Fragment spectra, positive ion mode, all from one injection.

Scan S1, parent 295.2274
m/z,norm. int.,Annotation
81.071,134,C6H9+
109.066,72,C7H9O+ (C11H22O2 lost)
111.045,109,C6H7O2+ (C12H24O lost)
137.061,999,C8H9O2+ (C10H22O lost)
161.097,52,C11H13O+ (C7H18O2 lost)
203.181,68,C15H23+ (C3H8O3 lost)
231.176,76,C16H23O+ (C2H8O2 lost)
249.186,84,C16H25O2+ (C2H6O lost)
277.182,501,
277.217,73,C18H29O2+ (H2O lost)
Interpretation: Ion formula C18H31O3+; adduct and structure open. (p = 1.00). RT 297 s.

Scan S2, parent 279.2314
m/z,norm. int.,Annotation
55.019,169,C3H3O+
67.055,711,C5H7+
69.071,198,C5H9+
81.071,972,C6H9+ (C12H22O2 lost)
93.070,193,C7H9+ (C11H22O2 lost)
95.086,999,C7H11+ (C11H20O2 lost)
109.102,624,C8H13+ (C10H18O2 lost)
123.117,185,C9H15+ (C9H16O2 lost)
149.023,158,
279.232,401,precursor
Interpretation: Ion formula C18H31O2+; adduct and structure open. Likely class: Fatty Acyls. (p = 1.00). RT 300 s.

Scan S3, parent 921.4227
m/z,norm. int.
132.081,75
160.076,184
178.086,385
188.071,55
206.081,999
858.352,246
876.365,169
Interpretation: No confident match or formula. RT 302 s.

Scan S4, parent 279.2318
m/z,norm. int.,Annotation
55.019,304,C3H3O+
57.071,254,C4H9+
67.055,767,C5H7+
69.071,301,C5H9+
81.071,999,C6H9+ (C12H22O2 lost)
93.071,326,C7H9+ (C11H22O2 lost)
95.086,863,C7H11+ (C11H20O2 lost)
109.102,529,C8H13+ (C10H18O2 lost)
125.096,276,C8H13O+ (C10H18O lost)
279.232,779,precursor
Interpretation: Ion formula C18H31O2+; adduct and structure open. Likely class: Fatty Acyls. (p = 1.00). RT 302 s.

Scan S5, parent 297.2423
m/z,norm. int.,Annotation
57.071,315,C4H9+
67.055,632,C5H7+
69.071,306,C5H9+
81.071,897,C6H9+
95.086,869,C7H11+
109.102,532,C8H13+ (C10H20O3 lost)
121.102,250,C9H13+ (C9H20O3 lost)
125.096,404,C8H13O+ (C10H20O2 lost)
169.123,516,C10H17O2+ (C8H16O lost)
279.232,999,C18H31O2+ (H2O lost)
Interpretation: Ion formula C18H33O3+; adduct and structure open. (p = 1.00). RT 302 s.

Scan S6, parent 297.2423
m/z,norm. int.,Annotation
57.071,117,C4H9+
67.055,116,C5H7+
69.071,68,C5H9+
71.086,116,C5H11+
81.071,169,C6H9+
95.086,211,C7H11+
109.102,90,C8H13+ (C10H20O3 lost)
169.159,171,C11H21O+ (C7H12O2 lost)
183.138,999,C11H19O2+ (C7H14O lost)
251.237,204,C17H31O+ (CH2O2 lost)
Interpretation: Ion formula C18H33O3+; adduct and structure open. (p = 0.99). RT 305 s.

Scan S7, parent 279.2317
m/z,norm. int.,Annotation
57.071,286,C4H9+
67.055,494,C5H7+
71.086,319,C5H11+
81.071,692,C6H9+ (C12H22O2 lost)
95.086,483,C7H11+ (C11H20O2 lost)
109.102,210,C8H13+ (C10H18O2 lost)
121.102,210,C9H13+ (C9H18O2 lost)
141.128,233,C9H17O+ (C9H14O lost)
183.138,999,C11H19O2+ (C7H12 lost)
279.233,414,precursor
Interpretation: Ion formula C18H31O2+; adduct and structure open. Likely class: Fatty Acyls. (p = 1.00). RT 306 s.

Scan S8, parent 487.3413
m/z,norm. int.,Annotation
95.086,48,C7H11+
107.086,56,C8H11+
133.101,50,C10H13+
135.116,65,C10H15+
193.159,86,C13H21O+
207.139,53,C13H19O2+
221.154,75,C14H21O2+
222.162,180,C14H22O2+•
233.154,109,C15H21O2+
487.343,999,precursor
Interpretation: C30H47O5+; most likely C30H46O5 as [M+H]+. No structure assigned. (p = 0.82). RT 308 s.

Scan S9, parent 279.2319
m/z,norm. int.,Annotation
55.019,511,C3H3O+
67.055,623,C5H7+
69.071,999,C5H9+
81.071,658,C6H9+ (C12H22O2 lost)
83.087,520,C6H11+ (C12H20O2 lost)
93.071,597,C7H9+ (C11H22O2 lost)
95.086,609,C7H11+ (C11H20O2 lost)
107.086,447,C8H11+ (C10H20O2 lost)
153.128,810,C10H17O+ (C8H14O lost)
279.233,522,precursor
Interpretation: Ion formula C18H31O2+; adduct and structure open. Likely class: Fatty Acyls. (p = 1.00). RT 308 s.

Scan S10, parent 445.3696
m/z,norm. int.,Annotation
107.087,294,C8H11+
135.118,224,C10H15+
163.149,351,C12H19+
181.159,293,
201.165,362,C15H21+
203.180,344,C15H23+
219.176,470,C15H23O+
409.349,999,C29H45O+ (2 H2O lost)
427.361,283,
445.371,643,precursor
Interpretation: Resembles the [M+H-H2O]+ spectrum of Panaxadiol (CC1(C)CCCC(C)(C2CCC3(C)C2C(O)CC2C4(C)CCC(O)C(C)(C)C4CCC23C)O1, m/z 443.3884); the precursor differs by +O -CH2. 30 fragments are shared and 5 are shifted. That gives C29H49O3+. The link is tentative. RT 310 s.

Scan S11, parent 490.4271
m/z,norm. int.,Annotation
163.148,67,C12H19+
181.160,39,C12H21O+
201.165,43,C15H21+
203.181,37,C15H23+
219.175,86,C15H23O+
237.185,59,C15H25O2+
409.348,275,C29H45O+ (C2H11NO2 lost)
427.360,43,C29H47O2+ (C2H9NO lost)
445.370,351,C29H49O3+ (C2H7N lost)
490.428,999,precursor
Interpretation: Ion formula C31H56NO3+; adduct and structure open. (p = 0.91). RT 310 s.

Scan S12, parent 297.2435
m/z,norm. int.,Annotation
55.019,336,C3H3O+
67.055,401,C5H7+
69.071,719,C5H9+
81.071,535,C6H9+
93.071,349,C7H9+
95.086,457,C7H11+
135.117,357,C10H15+ (C8H18O3 lost)
153.128,640,C10H17O+ (C8H16O2 lost)
183.139,380,C11H19O2+ (C7H14O lost)
279.232,999,C18H31O2+ (H2O lost)
Interpretation: Ion formula C18H33O3+; adduct and structure open. Likely class: Fatty Acyls. (p = 1.00). RT 310 s.

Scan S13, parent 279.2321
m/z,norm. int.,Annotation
67.055,833,C5H7+
69.071,999,C5H9+
81.071,959,C6H9+ (C12H22O2 lost)
83.086,579,C6H11+ (C12H20O2 lost)
93.071,638,C7H9+ (C11H22O2 lost)
95.086,990,C7H11+ (C11H20O2 lost)
107.086,667,C8H11+ (C10H20O2 lost)
109.101,588,C8H13+ (C10H18O2 lost)
153.128,911,C10H17O+ (C8H14O lost)
279.232,627,precursor
Interpretation: Ion formula C18H31O2+; adduct and structure open. Likely class: Fatty Acyls. (p = 1.00). RT 311 s.

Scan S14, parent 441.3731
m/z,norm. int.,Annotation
95.086,654,C7H11+
107.086,386,C8H11+
109.102,594,C8H13+
119.086,399,C9H11+
121.102,722,C9H13+
135.117,611,C10H15+
217.194,558,
233.190,999,C16H25O+
423.365,851,C30H47O+ (H2O lost)
441.375,589,precursor
Interpretation: C30H49O2+; most likely C30H48O2 as [M+H]+. No structure assigned. Likely class: Prenol lipids. (p = 0.82). RT 311 s.

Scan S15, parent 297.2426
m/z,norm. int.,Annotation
69.071,781,C5H9+
81.071,999,C6H9+
83.086,705,C6H11+
93.071,667,C7H9+
95.086,814,C7H11+
121.101,868,C9H13+ (C9H20O3 lost)
135.117,697,C10H15+ (C8H18O3 lost)
183.138,673,C11H19O2+ (C7H14O lost)
233.226,715,C17H29+ (CH2O2 + H2O lost)
279.231,930,
Interpretation: Ion formula C18H33O3+; adduct and structure open. (p = 1.00). RT 313 s.

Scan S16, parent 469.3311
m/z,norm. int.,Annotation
119.086,83,C9H11+
229.160,84,C16H21O+
233.154,65,C15H21O2+
297.185,249,C20H25O2+ (C10H20O2 lost)
315.197,75,C20H27O3+ (C10H18O lost)
423.325,96,C29H43O2+ (CH2O2 lost)
433.311,63,C30H41O2+ (2 H2O lost)
441.338,114,C29H45O3+ (CO lost)
451.322,154,C30H43O3+ (H2O lost)
469.332,999,precursor
Interpretation: Ion formula C30H45O4+; adduct and structure open. (p = 1.00). RT 313 s.

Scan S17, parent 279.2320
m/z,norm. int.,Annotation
67.055,819,C5H7+
69.071,475,C5H9+
81.071,999,C6H9+ (C12H22O2 lost)
93.071,408,C7H9+ (C11H22O2 lost)
95.086,816,C7H11+ (C11H20O2 lost)
107.086,313,C8H11+ (C10H20O2 lost)
109.102,421,C8H13+ (C10H18O2 lost)
121.101,465,C9H13+ (C9H18O2 lost)
135.117,320,C10H15+ (C8H16O2 lost)
279.232,395,precursor
Interpretation: Ion formula C18H31O2+; adduct and structure open. Likely class: Fatty Acyls. (p = 1.00). RT 314 s.

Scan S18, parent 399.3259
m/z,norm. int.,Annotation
81.071,383,C6H9+
95.086,816,C7H11+
107.086,417,C8H11+
109.102,494,C8H13+
119.086,319,C9H11+
121.102,606,C9H13+
135.117,611,C10H15+
149.133,381,C11H17+
191.180,999,C14H23+
399.327,979,precursor
Interpretation: Ion formula C27H43O2+; adduct and structure open. Likely class: Steroids and steroid derivatives. (p = 0.99). RT 315 s.
Candidates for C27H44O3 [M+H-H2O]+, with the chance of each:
  3-Epicabraleahydroxylactone, CC1(C2CCC3(C)C2CCC2C4(C)CCC(O)C(C)(C)C4CCC23C)CCC(=O)O1 (0.19)
  none of these (0.81)

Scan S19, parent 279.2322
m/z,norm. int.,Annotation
67.055,913,C5H7+
81.071,999,C6H9+ (C12H22O2 lost)
93.070,131,C7H9+ (C11H22O2 lost)
95.086,841,C7H11+ (C11H20O2 lost)
107.086,169,C8H11+ (C10H20O2 lost)
109.102,348,C8H13+ (C10H18O2 lost)
123.117,257,C9H15+ (C9H16O2 lost)
135.118,119,C10H15+ (C8H16O2 lost)
137.133,143,C10H17+ (C8H14O2 lost)
279.233,325,precursor
Interpretation: Ion formula C18H31O2+; adduct and structure open. Likely class: Fatty Acyls. (p = 1.00). RT 316 s.

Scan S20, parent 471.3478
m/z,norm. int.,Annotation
133.102,259,C10H13+
135.117,253,C10H15+
189.164,291,C14H21+
203.144,554,C14H19O+
207.175,450,C14H23O+
221.154,665,C14H21O2+
223.170,722,C14H23O2+
443.354,382,C29H47O3+ (CO lost)
453.338,352,C30H45O3+ (H2O lost)
471.349,999,precursor
Interpretation: Ion formula C30H47O4+; adduct and structure open. Likely class: Prenol lipids. (p = 1.00). RT 320 s.

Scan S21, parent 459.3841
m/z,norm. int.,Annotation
81.071,121,C6H9+
95.086,247,C7H11+
107.086,85,C8H11+
109.102,119,C8H13+
119.086,61,C9H11+
133.101,67,C10H13+
137.133,74,C10H17+
149.133,78,C11H17+
303.234,66,C20H31O2+ (C10H20O lost)
441.374,999,C30H49O2+ (H2O lost)
Interpretation: Ion formula C30H51O3+; adduct and structure open. (p = 1.00). RT 322 s.

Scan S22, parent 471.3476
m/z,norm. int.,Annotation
95.086,107,C7H11+
119.086,149,C9H11+
133.102,103,C10H13+
135.117,132,C10H15+
189.164,178,C14H21+
217.159,430,C15H21O+
245.154,244,C16H21O2+
435.326,181,C30H43O2+ (2 H2O lost)
453.337,354,C30H45O3+ (H2O lost)
471.348,999,precursor
Interpretation: Ion formula C30H47O4+; adduct and structure open. (p = 1.00). RT 323 s.

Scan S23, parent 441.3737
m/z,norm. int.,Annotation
95.086,337,C7H11+
107.086,213,C8H11+
121.102,247,C9H13+
123.118,157,C9H15+
135.117,185,C10H15+
201.165,210,C15H21+
203.180,277,C15H23+
251.201,236,C16H27O2+ (C14H22 lost)
423.364,999,C30H47O+ (H2O lost)
441.374,252,precursor
Interpretation: Ion formula C30H49O2+; adduct and structure open. Likely class: Prenol lipids. (p = 1.00). RT 325 s.

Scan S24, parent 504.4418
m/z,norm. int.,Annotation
65.901,19,
95.087,24,C7H11+
110.882,21,
121.102,21,C9H13+
195.882,20,
251.201,76,C16H27O2+
423.364,203,C30H47O+ (C2H11NO2 lost)
441.375,68,C30H49O2+ (C2H9NO lost)
459.384,347,C30H51O3+ (C2H7N lost)
504.442,999,precursor
Interpretation: Ion formula C32H58NO3+; adduct and structure open. (p = 0.97). RT 327 s.

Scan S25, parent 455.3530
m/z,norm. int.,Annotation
107.086,289,C8H11+
119.086,113,C9H11+
121.102,270,C9H13+
149.096,999,C10H13O+
167.107,721,C10H15O2+
179.143,175,C12H19O+
191.143,194,C13H19O+
229.196,220,C17H25+
437.344,279,C30H45O2+ (H2O lost)
455.352,713,precursor
Interpretation: Ion formula C30H47O3+; adduct and structure open. Likely class: Prenol lipids. (p = 1.00). RT 331 s.

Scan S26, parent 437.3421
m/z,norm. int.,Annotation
95.086,246,C7H11+
109.102,106,C8H13+
119.086,178,C9H11+
133.101,113,C10H13+
135.117,102,C10H15+
149.096,389,C10H13O+
167.107,197,C10H15O2+
201.164,113,C15H21+
377.460,177,
437.344,999,precursor
Interpretation: Ion formula C30H45O2+; adduct and structure open. Likely class: Prenol lipids. (p = 0.99). RT 332 s.

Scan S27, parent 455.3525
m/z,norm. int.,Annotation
133.101,87,C10H13+
135.117,79,C10H15+
189.164,286,C14H21+
207.175,515,C14H23O+
215.143,109,C15H19O+
229.159,546,C16H21O+
233.154,245,C15H21O2+
247.170,179,C16H23O2+
437.342,222,C30H45O2+ (H2O lost)
455.352,999,precursor
Interpretation: Ion formula C30H47O3+; adduct and structure open. Likely class: Prenol lipids. (p = 1.00). RT 333 s.

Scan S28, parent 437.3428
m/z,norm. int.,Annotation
119.086,46,C9H11+
135.117,50,C10H15+
145.102,47,C11H13+
189.165,238,C14H21+
229.159,227,C16H21O+
231.175,96,C16H23O+
233.155,97,C15H21O2+
409.347,55,C29H45O+ (CO lost)
419.331,293,C30H43O+ (H2O lost)
437.342,999,precursor
Interpretation: Ion formula C30H45O2+; adduct and structure open. (p = 0.92). RT 335 s.

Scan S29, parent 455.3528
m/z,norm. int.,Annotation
133.101,114,C10H13+
135.117,140,C10H15+
189.164,435,C14H21+
207.175,636,C14H23O+
215.144,166,C15H19O+
229.159,765,C16H21O+
233.154,263,C15H21O2+
247.170,271,C16H23O2+
437.342,268,C30H45O2+ (H2O lost)
455.353,999,precursor
Interpretation: Ion formula C30H47O3+; adduct and structure open. Likely class: Prenol lipids. (p = 1.00). RT 336 s.

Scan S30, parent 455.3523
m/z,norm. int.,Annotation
95.086,129,C7H11+
133.101,149,C10H13+
189.164,262,C14H21+
207.174,414,C14H23O+
215.143,124,C15H19O+
229.159,417,C16H21O+
233.154,177,C15H21O2+
247.170,145,C16H23O2+
437.342,329,C30H45O2+ (H2O lost)
455.353,999,precursor
Interpretation: Ion formula C30H47O3+; adduct and structure open. Likely class: Prenol lipids. (p = 1.00). RT 338 s.

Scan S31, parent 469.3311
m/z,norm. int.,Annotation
69.071,146,C5H9+
95.086,104,C7H11+
107.086,94,C8H11+
109.102,92,C8H13+
121.102,92,C9H13+
373.273,208,
399.256,140,C25H35O4+ (C5H10 lost)
441.337,173,C29H45O3+ (CO lost)
451.321,352,C30H43O3+ (H2O lost)
469.332,999,precursor
Interpretation: Ion formula C30H45O4+; adduct and structure open. (p = 1.00). RT 339 s.

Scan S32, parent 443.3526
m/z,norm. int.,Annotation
81.071,133,C6H9+
95.086,251,C7H11+
107.086,146,C8H11+
119.086,139,C9H11+
121.102,142,C9H13+
133.102,135,C10H13+
135.117,136,C10H15+
159.117,198,C12H15+
207.175,691,C14H23O+
443.353,999,precursor
Interpretation: Ion formula C29H47O3+; adduct and structure open. Possibly formed in the source. (p = 0.96). RT 339 s.

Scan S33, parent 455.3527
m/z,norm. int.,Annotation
119.086,99,C9H11+
133.101,98,C10H13+
135.117,100,C10H15+
189.164,239,C14H21+
207.174,336,C14H23O+
229.159,326,C16H21O+
233.153,143,C15H21O2+
247.169,127,C16H23O2+
437.343,250,C30H45O2+ (H2O lost)
455.353,999,precursor
Interpretation: Ion formula C30H47O3+; adduct and structure open. Likely class: Prenol lipids. (p = 1.00). RT 341 s.

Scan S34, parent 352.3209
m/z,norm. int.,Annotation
67.055,558,C5H7+
69.071,384,C5H9+
81.071,762,C6H9+
83.086,283,C6H11+
95.086,754,C7H11+
109.102,432,C8H13+
121.101,158,C9H13+
123.117,204,C9H15+
335.295,999,C22H39O2+ (NH3 lost)
352.321,833,precursor
Interpretation: Ion formula C22H42NO2+; adduct and structure open. Likely class: Fatty Acyls. (p = 1.00). RT 341 s.

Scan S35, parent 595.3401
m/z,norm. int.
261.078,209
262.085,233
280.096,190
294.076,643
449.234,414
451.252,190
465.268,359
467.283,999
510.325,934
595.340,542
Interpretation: Unknown. RT 342 s.

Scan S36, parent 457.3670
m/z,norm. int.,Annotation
95.086,302,C7H11+
107.086,266,C8H11+
121.102,215,C9H13+
163.148,326,C12H19+
189.164,244,C14H21+
191.179,198,C14H23+
203.180,256,C15H23+
207.174,255,C14H23O+
411.362,999,C29H47O+ (CH2O2 lost)
457.368,222,precursor
Interpretation: C30H49O3+; most likely C30H48O3 as [M+H]+. No structure assigned. Likely class: Prenol lipids. (p = 0.97). RT 343 s.
Candidates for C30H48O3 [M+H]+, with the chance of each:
  Oleanolic acid, CC1(C)CCC2(C(=O)O)CCC3(C)C(=CCC4C5(C)CCC(O)C(C)(C)C5CCC43C)C2C1 (0.30)
  Ursolic acid, CC1CCC2(C(=O)O)CCC3(C)C(=CCC4C5(C)CCC(O)C(C)(C)C5CCC43C)C2C1C (0.15)
  CC(C)=C1CCC2(C(=O)O)CCC3(C)C(CCC4C5(C)CCC(O)C(C)(C)C5CCC43C)C12 (0.08)
  28-oxoallobetulin, CC1(C)CCC23CCC4(C)C(CCC5C6(C)CCC(O)C(C)(C)C6CCC54C)C2C1OC3=O (0.04)
  Maprounic acid, CC1(C)CCC2(C(=O)O)CC=C3C(C)(CCC4C3(C)CCC3C(C)(C)C(O)CCC43C)C2C1 (0.03)
  none of these (0.40)

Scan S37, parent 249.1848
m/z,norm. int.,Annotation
95.087,183,C7H11+ (C9H14O2 lost)
107.086,128,C8H11+ (C8H14O2 lost)
109.102,108,C8H13+ (C8H12O2 lost)
119.086,127,C9H11+ (C7H14O2 lost)
133.102,251,C10H13+ (C6H12O2 lost)
147.117,185,C11H15+ (C5H10O2 lost)
167.107,93,C10H15O2+ (C6H10 lost)
203.180,999,C15H23+ (CH2O2 lost)
205.196,154,C15H25+ (CO2 lost)
249.186,167,precursor
Interpretation: Ion formula C16H25O2+; adduct and structure open. (p = 1.00). RT 343 s.

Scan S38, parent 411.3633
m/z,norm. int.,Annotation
81.071,277,C6H9+
95.086,679,C7H11+
107.086,462,C8H11+
109.102,300,C8H13+
121.102,405,C9H13+
135.117,290,C10H15+
163.148,571,C12H19+
189.164,304,C14H21+
203.180,290,C15H23+
411.364,999,precursor
Interpretation: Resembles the [M+H-H2O]+ spectrum of Katonic acid methyl ester (COC(=O)C1(C)CCC2(C)CCC3(C)C(=CCC4C5(C)CCC(O)C(C)(C)C5CCC43C)C2C1, m/z 453.3727); the precursor differs by -C2H2O. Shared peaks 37, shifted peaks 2. Ion formula C29H47O+. Co-elutes with S36, which gives this ion as a fragment: possibly formed in the source. RT 344 s.

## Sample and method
Organism or sample type: Carissa bispinosa
MS platform: Q Exactive
Sample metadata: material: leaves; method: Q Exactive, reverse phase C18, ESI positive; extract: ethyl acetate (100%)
Title: sdiv ecometabolomics toydataset
Accession: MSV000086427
